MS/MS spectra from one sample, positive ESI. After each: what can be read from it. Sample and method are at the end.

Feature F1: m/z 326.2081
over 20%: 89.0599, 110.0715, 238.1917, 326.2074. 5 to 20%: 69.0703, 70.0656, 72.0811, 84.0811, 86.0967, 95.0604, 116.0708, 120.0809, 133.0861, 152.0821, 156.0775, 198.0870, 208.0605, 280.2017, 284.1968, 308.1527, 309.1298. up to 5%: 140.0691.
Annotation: C16H28N3O4+; most likely C16H27N3O4 as [M+H]+. No structure assigned. Retention 2.2 min.
Peaks: m/z 326.2074 C16H28N3O4+ (precursor) | m/z 284.1968 C14H26N3O3+ loss of C2H2O | m/z 280.2017 C15H26N3O2+ loss of CH2O2 | m/z 238.1917 C13H24N3O+ loss of C3H4O3 | m/z 198.0870 C8H12N3O3+ | m/z 156.0775 C6H10N3O2+ | m/z 152.0821 C7H10N3O+ | m/z 120.0809 C8H10N+ | m/z 116.0708 C5H10NO2+ | m/z 110.0715 C5H8N3+ | m/z 95.0604 C5H7N2+ | m/z 86.0967 C5H12N+ | m/z 84.0811 C5H10N+ | m/z 72.0811 C4H10N+ | m/z 70.0656 C4H8N+ | m/z 69.0703 C5H9+

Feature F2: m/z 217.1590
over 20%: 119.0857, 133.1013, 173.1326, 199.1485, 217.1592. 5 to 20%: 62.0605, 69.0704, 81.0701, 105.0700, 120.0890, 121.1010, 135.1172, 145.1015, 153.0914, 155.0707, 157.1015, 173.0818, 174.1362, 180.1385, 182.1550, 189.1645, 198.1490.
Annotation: Composition C15H21O+; not identified further. Retention 2.2 min.
Peaks: m/z 217.1592 C15H21O+ (precursor) | m/z 199.1485 C15H19+ loss of H2O | m/z 189.1645 C14H21+ loss of CO | m/z 173.1326 C13H17+ loss of C2H4O | m/z 157.1015 C12H13+ loss of C3H8O | m/z 145.1015 C11H13+ loss of C4H8O | m/z 135.1172 C10H15+ loss of C5H6O | m/z 119.0857 C9H11+ loss of C6H10O | m/z 105.0700 C8H9+ | m/z 81.0701 C6H9+ | m/z 69.0704 C5H9+

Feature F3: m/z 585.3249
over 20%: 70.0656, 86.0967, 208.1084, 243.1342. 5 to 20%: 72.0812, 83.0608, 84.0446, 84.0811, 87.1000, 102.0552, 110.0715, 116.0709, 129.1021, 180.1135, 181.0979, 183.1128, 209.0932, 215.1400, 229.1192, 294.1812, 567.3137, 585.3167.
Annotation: C26H45N6O9+; most likely C26H44N6O9 as [M+H]+. No structure assigned. Likely class: Polypeptides. Retention 2.2 min.
Ranked candidates for C26H44N6O9 [M+H]+: CC(C)CC(NC(=O)C1CCCN1C(=O)C(N)CCC(N)=O)C(=O)NC(CCC(=O)O)C(=O)NC(C(=O)O)C(C)C (in silico) (0.15) | none of these (0.85)
Peaks: m/z 567.3137 C26H43N6O8+ loss of H2O | m/z 294.1812 C15H24N3O3+ | m/z 215.1400 C10H19N2O3+ | m/z 209.0932 C10H13N2O3+ | m/z 208.1084 C10H14N3O2+ | m/z 183.1128 C9H15N2O2+ | m/z 181.0979 C9H13N2O2+ | m/z 180.1135 C9H14N3O+ | m/z 129.1021 C6H13N2O+ | m/z 116.0709 C5H10NO2+ | m/z 110.0715 C5H8N3+ | m/z 102.0552 C4H8NO2+ | m/z 86.0967 C5H12N+ | m/z 84.0811 C5H10N+ | m/z 84.0446 C4H6NO+ | m/z 83.0608 C4H7N2+ | m/z 72.0812 C4H10N+ | m/z 70.0656 C4H8N+

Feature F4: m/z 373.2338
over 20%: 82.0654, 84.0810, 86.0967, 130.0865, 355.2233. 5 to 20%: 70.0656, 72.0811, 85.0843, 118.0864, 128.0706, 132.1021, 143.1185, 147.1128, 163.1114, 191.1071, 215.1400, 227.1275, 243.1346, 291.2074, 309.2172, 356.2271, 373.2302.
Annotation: Ion formula probably C18H33N2O6+. Retention 2.4 min.
Peaks: m/z 373.2302 C18H33N2O6+ (precursor) | m/z 355.2233 C18H31N2O5+ loss of H2O | m/z 309.2172 C17H29N2O3+ loss of CH2O2 + H2O | m/z 291.2074 C17H27N2O2+ loss of CH6O4 | m/z 243.1346 C11H19N2O4+ | m/z 227.1275 C12H19O4+ | m/z 215.1400 C10H19N2O3+ | m/z 191.1071 C12H15O2+ | m/z 163.1114 C11H15O+ | m/z 147.1128 C6H15N2O2+ | m/z 143.1185 C7H15N2O+ | m/z 132.1021 C6H14NO2+ | m/z 130.0865 C6H12NO2+ | m/z 128.0706 C6H10NO2+ | m/z 118.0864 C5H12NO2+ | m/z 86.0967 C5H12N+ | m/z 84.0810 C5H10N+ | m/z 82.0654 C5H8N+ | m/z 72.0811 C4H10N+ | m/z 70.0656 C4H8N+

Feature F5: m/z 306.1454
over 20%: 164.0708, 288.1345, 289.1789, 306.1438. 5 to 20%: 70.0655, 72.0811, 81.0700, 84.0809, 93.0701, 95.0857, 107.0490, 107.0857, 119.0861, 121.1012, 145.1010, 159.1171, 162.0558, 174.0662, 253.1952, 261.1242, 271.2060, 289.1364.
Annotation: Level 4: C15H19N3O4 | [M+H]+. Retention 2.4 min.
Peaks: m/z 306.1438 C15H20N3O4+ (precursor) | m/z 288.1345 C15H18N3O3+ loss of H2O | m/z 261.1242 C14H17N2O3+ loss of CH3NO | m/z 174.0662 C9H8N3O+ | m/z 164.0708 C9H10NO2+ | m/z 162.0558 C9H8NO2+ | m/z 159.1171 C12H15+ | m/z 145.1010 C11H13+ | m/z 119.0861 C9H11+ | m/z 107.0857 C8H11+ | m/z 107.0490 C7H7O+ | m/z 95.0857 C7H11+ | m/z 93.0701 C7H9+ | m/z 84.0809 C5H10N+ | m/z 81.0700 C6H9+ | m/z 72.0811 C4H10N+ | m/z 70.0655 C4H8N+

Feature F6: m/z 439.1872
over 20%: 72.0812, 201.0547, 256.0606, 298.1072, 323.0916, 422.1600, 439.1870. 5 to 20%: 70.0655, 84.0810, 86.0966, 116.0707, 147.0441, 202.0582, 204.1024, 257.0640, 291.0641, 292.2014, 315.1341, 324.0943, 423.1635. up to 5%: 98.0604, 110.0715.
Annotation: Ion formula probably C24H27N2O6+. Retention 2.5 min.
Peaks: m/z 439.1870 C24H27N2O6+ (precursor) | m/z 422.1600 C24H24NO6+ loss of NH3 | m/z 323.0916 C19H15O5+ | m/z 315.1341 C17H19N2O4+ | m/z 298.1072 C17H16NO4+ | m/z 291.0641 C18H11O4+ | m/z 256.0606 C14H10NO4+ | m/z 204.1024 C12H14NO2+ | m/z 201.0547 C12H9O3+ | m/z 147.0441 C9H7O2+ | m/z 116.0707 C5H10NO2+ | m/z 98.0604 C5H8NO+ | m/z 86.0966 C5H12N+ | m/z 84.0810 C5H10N+ | m/z 72.0812 C4H10N+ | m/z 70.0655 C4H8N+

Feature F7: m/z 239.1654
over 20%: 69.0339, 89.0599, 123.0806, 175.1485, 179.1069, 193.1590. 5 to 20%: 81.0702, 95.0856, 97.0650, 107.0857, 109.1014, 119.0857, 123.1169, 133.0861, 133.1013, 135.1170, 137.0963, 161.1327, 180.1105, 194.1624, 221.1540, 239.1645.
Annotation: C14H23O3+; most likely C14H22O3 as [M+H]+. No structure assigned. Retention 2.5 min.
Peaks: m/z 239.1645 C14H23O3+ (precursor) | m/z 221.1540 C14H21O2+ loss of H2O | m/z 193.1590 C13H21O+ loss of CH2O2 | m/z 179.1069 C11H15O2+ loss of C3H8O | m/z 175.1485 C13H19+ loss of CH2O2 + H2O | m/z 161.1327 C12H17+ loss of C2H6O3 | m/z 137.0963 C9H13O+ | m/z 135.1170 C10H15+ | m/z 123.1169 C9H15+ | m/z 123.0806 C8H11O+ | m/z 119.0857 C9H11+ | m/z 109.1014 C8H13+ | m/z 107.0857 C8H11+ | m/z 97.0650 C6H9O+ | m/z 95.0856 C7H11+ | m/z 81.0702 C6H9+ | m/z 69.0339 C4H5O+

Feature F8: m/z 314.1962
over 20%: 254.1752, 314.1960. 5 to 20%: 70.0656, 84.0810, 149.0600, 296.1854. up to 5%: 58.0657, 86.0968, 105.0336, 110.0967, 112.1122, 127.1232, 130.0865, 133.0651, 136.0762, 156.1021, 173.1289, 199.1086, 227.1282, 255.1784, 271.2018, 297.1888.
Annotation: Best formula C16H27NO5 as [M+H]+; not identified further. Retention 2.6 min.
Peaks: m/z 314.1960 C16H28NO5+ (precursor) | m/z 296.1854 C16H26NO4+ loss of H2O | m/z 254.1752 C14H24NO3+ loss of C2H4O2 | m/z 227.1282 C12H19O4+ loss of C4H9NO | m/z 156.1021 C8H14NO2+ | m/z 149.0600 C9H9O2+ | m/z 136.0762 C8H10NO+ | m/z 133.0651 C9H9O+ | m/z 130.0865 C6H12NO2+ | m/z 112.1122 C7H14N+ | m/z 110.0967 C7H12N+ | m/z 105.0336 C7H5O+ | m/z 86.0968 C5H12N+ | m/z 84.0810 C5H10N+ | m/z 70.0656 C4H8N+ | m/z 58.0657 C3H8N+

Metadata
Species: Mus musculus
MS platform: Q Exactive
Preparation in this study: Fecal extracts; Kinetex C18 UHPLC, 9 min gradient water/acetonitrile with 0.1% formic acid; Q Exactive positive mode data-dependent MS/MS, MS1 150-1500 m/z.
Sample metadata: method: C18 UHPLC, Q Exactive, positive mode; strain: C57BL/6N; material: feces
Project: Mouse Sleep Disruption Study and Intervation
Keywords: Sleep Disruption
Accession: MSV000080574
